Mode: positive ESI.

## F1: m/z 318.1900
95.0856 ... 70 C7H11+ | 97.0646 ... 361 C6H9O+ | 99.0439 ... 1000 C5H7O2+ | 101.0596 ... 140 C5H9O2+ | 109.1016 ... 53 C8H13+ | 113.0597 ... 72 C6H9O2+ | 115.0754 ... 339 C6H11O2+ | 123.0803 ... 69 C8H11O+ loss of C7H17NO5 | 125.0595 ... 54 C7H9O2+ loss of C8H19NO4 | 141.0912 ... 75 C8H13O2+ loss of C7H15NO4 | 145.0495 ... 58 C6H9O4+ loss of C9H19NO2 | 157.0861 ... 532 C8H13O3+ loss of C7H15NO3 | 169.0866 ... 80 C9H13O3+ loss of C6H15NO3 | 318.1915 ... 261 C15H28NO6+ (precursor)
What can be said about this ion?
Ion C15H28NO6+, likely [M+NH4]+ of C15H24O6; structure open. Estimated probability 0.93. RT 17.8 min.

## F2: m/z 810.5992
184.0629 ... 232 | 625.6171 ... 19 | 626.5814 ... 122 | 627.5776 ... 38 | 749.7083 ... 113 | 750.5960 ... 1000 C45H83O6P+• | 751.5776 ... 274
What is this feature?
Ion C46H85NO8P+, likely [M+H]+ of C46H84NO8P; structure open. Class: Glycerophospholipids. Estimated probability 0.92. RT 20.9 min.

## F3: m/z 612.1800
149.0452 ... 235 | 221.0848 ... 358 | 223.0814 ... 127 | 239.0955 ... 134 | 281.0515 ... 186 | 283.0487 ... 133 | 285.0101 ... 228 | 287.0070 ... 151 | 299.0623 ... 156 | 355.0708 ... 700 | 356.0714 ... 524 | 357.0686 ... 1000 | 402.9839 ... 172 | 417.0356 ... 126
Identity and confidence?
No annotation. RT 20.5 min.

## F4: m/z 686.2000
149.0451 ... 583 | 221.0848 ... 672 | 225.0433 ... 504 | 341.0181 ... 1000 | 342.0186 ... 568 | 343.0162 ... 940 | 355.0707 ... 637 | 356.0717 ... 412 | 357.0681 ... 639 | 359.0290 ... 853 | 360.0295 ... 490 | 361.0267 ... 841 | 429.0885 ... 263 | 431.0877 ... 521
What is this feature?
Not annotated. RT 21.7 min.

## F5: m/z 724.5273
91.0542 ... 143 C7H7+ | 93.0698 ... 112 C7H9+ | 95.0855 ... 126 C7H11+ | 105.0700 ... 118 C8H9+ | 119.0857 ... 201 C9H11+ | 121.1014 ... 125 C9H13+ | 129.0550 ... 155 C6H9O3+ | 133.1015 ... 150 C10H13+ | 203.1800 ... 239 C15H23+ | 266.2850 ... 330 C18H36N+ | 269.2270 ... 103 C20H29+ | 361.2748 ... 1000 C23H37O3+ | 362.2782 ... 204 | 364.2620 ... 434
Which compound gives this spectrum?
Ion formula C41H75NO7P+; adduct and structure open. Class: Glycerophospholipids. Estimated probability 1.00. RT 20.2 min.

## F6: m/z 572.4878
95.0854 ... 126 C7H11+ | 109.1012 ... 85 C8H13+ | 123.1170 ... 11 | 127.1119 ... 141 C8H15O+ | 137.1328 ... 56 C10H17+ | 155.1432 ... 259 C10H19O+ | 165.1639 ... 12 | 183.1747 ... 86 C12H23O+ | 184.0737 ... 18 | 229.1804 ... 17 | 355.2849 ... 510 C21H39O4+ | 383.3163 ... 1000 C23H43O4+ loss of C10H23NO2 | 411.3473 ... 387 C25H47O4+ loss of C8H19NO2
Annotation?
Lipid: TG 30:0 (C33H62O6, [M+NH4]+). RT 20.7 min.

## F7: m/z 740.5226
95.0852 ... 43 C7H11+ | 105.0696 ... 28 | 119.0857 ... 27 | 146.9821 ... 237 | 184.0736 ... 201 C5H15NO4P+ | 203.1795 ... 48 C15H23+ | 239.2376 ... 31 | 313.2744 ... 308 C19H37O3+ | 367.2853 ... 29 | 556.5071 ... 979 | 557.5104 ... 1000 | 599.5047 ... 337 C39H67O4+ loss of C2H8NO4P | 680.5010 ... 397 C39H71NO6P+ loss of C2H4O2 | 681.5034 ... 433
Best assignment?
Ion formula C41H75NO8P+; adduct and structure open. Class: Glycerophospholipids. Estimated probability 1.00. RT 19.3 min.

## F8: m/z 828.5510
146.9820 ... 333 C2H5NaO4P+ | 184.0737 ... 135 | 185.0773 ... 23 | 441.2381 ... 18 | 513.2390 ... 36 | 623.5047 ... 190 | 645.4859 ... 1000 | 769.4794 ... 154 C43H71NaO8P+ loss of C3H9N | 828.5516 ... 28 C46H80NNaO8P+ (precursor)
Identity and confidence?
Ion C46H80NNaO8P+, likely [M+Na]+ of C46H80NO8P; structure open. Class: Glycerophospholipids. Estimated probability 0.98. RT 18.4 min.

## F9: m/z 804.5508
146.9822 ... 561 C2H5NaO4P+ | 184.0739 ... 179 | 203.1798 ... 17 | 313.2748 ... 106 C19H37O3+ | 314.2782 ... 14 | 441.2389 ... 23 | 489.2388 ... 56 C25H39NaO6P+ | 599.5056 ... 166 C39H67O4+ | 600.5093 ... 53 | 621.4871 ... 1000 | 622.4906 ... 316 | 745.4802 ... 131 C41H71NaO8P+ loss of C3H9N | 746.4846 ... 48 | 804.5535 ... 30 C44H80NNaO8P+ (precursor)
Identity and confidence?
Ion C44H80NNaO8P+, likely [M+Na]+ of C44H80NO8P; structure open. Class: Glycerophospholipids. Estimated probability 0.93. RT 18.7 min.

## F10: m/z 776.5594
91.0541 ... 70 C7H7+ | 93.0698 ... 71 C7H9+ | 95.0855 ... 51 C7H11+ | 105.0698 ... 51 C8H9+ | 107.0856 ... 43 C8H11+ | 119.0856 ... 72 C9H11+ | 121.1013 ... 46 C9H13+ | 131.0859 ... 63 C10H11+ | 133.1014 ... 57 C10H13+ | 145.1015 ... 46 C11H13+ | 184.0737 ... 186 C5H15NO4P+ | 294.3159 ... 164 C20H40N+ | 385.2747 ... 1000 C25H37O3+ | 392.2933 ... 253
What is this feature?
Ion formula C45H79NO7P+; adduct and structure open. Class: Glycerophospholipids. Estimated probability 1.00. RT 21.6 min.

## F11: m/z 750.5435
91.0541 ... 155 C7H7+ | 93.0697 ... 130 C7H9+ | 95.0854 ... 155 C7H11+ | 105.0698 ... 144 C8H9+ | 119.0856 ... 232 C9H11+ | 121.1013 ... 134 C9H13+ | 129.0549 ... 155 C6H9O3+ | 133.1014 ... 165 C10H13+ | 203.1799 ... 205 C15H23+ | 292.3004 ... 268 C20H38N+ | 354.2799 ... 153 C24H36NO+ | 361.2742 ... 1000 C23H37O3+ | 390.2773 ... 425 C20H41NO4P+ | 609.5253 ... 337 C41H69O3+ loss of C2H8NO4P
What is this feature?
Ion C43H77NO7P+, likely [M+H]+ of C43H76NO7P; structure open. Class: Glycerophospholipids. Estimated probability 0.99. RT 20.0 min.

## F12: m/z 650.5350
93.0697 ... 53 C7H9+ | 95.0854 ... 135 C7H11+ | 107.0855 ... 53 C8H11+ | 109.1012 ... 118 C8H13+ | 121.1012 ... 96 C9H13+ | 127.1119 ... 276 C8H15O+ | 135.1171 ... 83 C10H15+ | 137.1327 ... 59 C10H17+ | 149.1326 ... 52 C11H17+ | 155.1432 ... 226 C10H19O+ | 261.2217 ... 212 C18H29O+ | 355.2849 ... 1000 C21H39O4+ | 461.3630 ... 659 C29H49O4+ loss of C10H23NO2 | 489.3948 ... 539 C31H53O4+ loss of C8H19NO2
Which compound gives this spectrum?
Level 3: TG 36:3 | C39H68O6 | [M+NH4]+. RT 21.8 min.

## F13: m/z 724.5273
93.0697 ... 83 C7H9+ | 95.0854 ... 96 C7H11+ | 105.0699 ... 85 C8H9+ | 107.0856 ... 75 C8H11+ | 119.0856 ... 147 C9H11+ | 121.1013 ... 99 C9H13+ | 129.0549 ... 124 C6H9O3+ | 131.0858 ... 76 C10H11+ | 133.1014 ... 116 C10H13+ | 203.1799 ... 199 C15H23+ | 266.2848 ... 226 C18H36N+ | 269.2268 ... 86 C20H29+ | 361.2744 ... 1000 C23H37O3+ | 364.2618 ... 402 C18H39NO4P+
What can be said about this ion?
Ion formula C41H75NO7P+; adduct and structure open. Class: Glycerophospholipids. Estimated probability 1.00. RT 20.3 min.

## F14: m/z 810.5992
104.1056 ... 11 | 124.9995 ... 22 | 146.9819 ... 161 | 184.0734 ... 1000 C5H15NO4P+ | 604.5381 ... 53 | 605.5420 ... 20 | 625.5177 ... 24 | 626.5215 ... 134 | 627.5242 ... 32 | 750.5156 ... 23
Identity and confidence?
Ion C46H85NO8P+, likely [M+H]+ of C46H84NO8P; structure open. Class: Glycerophospholipids. Estimated probability 0.99. RT 20.9 min.

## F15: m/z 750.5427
91.0540 ... 107 C7H7+ | 93.0697 ... 87 C7H9+ | 95.0853 ... 94 C7H11+ | 105.0697 ... 79 C8H9+ | 119.0856 ... 147 C9H11+ | 121.1012 ... 95 C9H13+ | 129.0547 ... 107 C6H9O3+ | 131.0856 ... 75 C10H11+ | 133.1012 ... 119 C10H13+ | 203.1795 ... 192 C15H23+ | 269.2265 ... 83 C20H29+ | 292.3002 ... 217 C20H38N+ | 361.2739 ... 1000 C23H37O3+ | 390.2770 ... 415 C20H41NO4P+
Which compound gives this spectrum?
Ion formula C43H77NO7P+; adduct and structure open. Estimated probability 1.00. RT 20.5 min.

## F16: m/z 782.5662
95.0854 ... 14 | 146.9820 ... 1000 C2H5NaO4P+ | 184.0737 ... 81 | 239.2374 ... 17 | 265.2531 ... 23 | 441.2386 ... 29 | 467.2541 ... 52 C23H41NaO6P+ | 577.5198 ... 505 | 578.5234 ... 81 | 599.5016 ... 760 | 600.5059 ... 116 | 723.4945 ... 257 C39H73NaO8P+ loss of C3H9N | 724.4988 ... 46 | 782.5682 ... 99 C42H82NNaO8P+ (precursor)
What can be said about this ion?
Lipid PC 34:1 (C42H82NO8P, [M+Na]+); chains and positions are not fixed. Estimated probability 0.97. RT 20.3 min.

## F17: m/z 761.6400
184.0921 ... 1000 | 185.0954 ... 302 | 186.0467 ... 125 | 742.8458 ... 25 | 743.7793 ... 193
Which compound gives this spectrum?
No annotation. RT 22.0 min.

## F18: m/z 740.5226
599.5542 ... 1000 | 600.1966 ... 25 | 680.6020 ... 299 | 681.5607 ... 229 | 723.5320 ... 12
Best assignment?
Ion formula C41H75NO8P+; adduct and structure open. Estimated probability 0.92. RT 19.3 min.

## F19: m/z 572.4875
95.0854 ... 167 C7H11+ | 97.1010 ... 22 | 109.1013 ... 195 C8H13+ | 123.1170 ... 29 | 127.1120 ... 411 C8H15O+ | 137.1330 ... 61 C10H17+ | 155.1433 ... 231 C10H19O+ | 183.1747 ... 165 C12H23O+ | 211.2056 ... 25 | 229.1813 ... 17 | 327.2536 ... 257 C19H35O4+ | 355.2850 ... 964 C21H39O4+ | 383.3165 ... 975 C23H43O4+ loss of C10H23NO2 | 411.3475 ... 1000 C25H47O4+ loss of C8H19NO2
Which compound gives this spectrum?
triacylglycerol; TG 30:0; C33H62O6; [M+NH4]+. Sum composition; the individual chains are not resolved. RT 20.9 min.

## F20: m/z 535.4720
93.0696 ... 59 C7H9+ | 95.0853 ... 322 C7H11+ | 97.1010 ... 161 C7H13+ | 109.1012 ... 312 C8H13+ | 111.1169 ... 87 C8H15+ | 121.1011 ... 232 C9H13+ | 123.1169 ... 162 C9H15+ | 135.1168 ... 199 C10H15+ | 137.1327 ... 60 C10H17+ | 149.1324 ... 59 C11H17+ | 191.1796 ... 147 C14H23+ | 209.1900 ... 222 C14H25O+ | 253.2529 ... 104 C17H33O+ | 535.4723 ... 1000 C34H63O4+ (precursor)
Which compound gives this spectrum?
Ion formula C34H63O4+; adduct and structure open. Estimated probability 0.95. RT 18.2 min.

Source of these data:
Organism or sample type: Homo sapiens
Mass spectrometer: LTQ Velos ETD
Method: LC-MS/MS lipidomics positive mode
Clinical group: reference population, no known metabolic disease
Material: blood plasma
Data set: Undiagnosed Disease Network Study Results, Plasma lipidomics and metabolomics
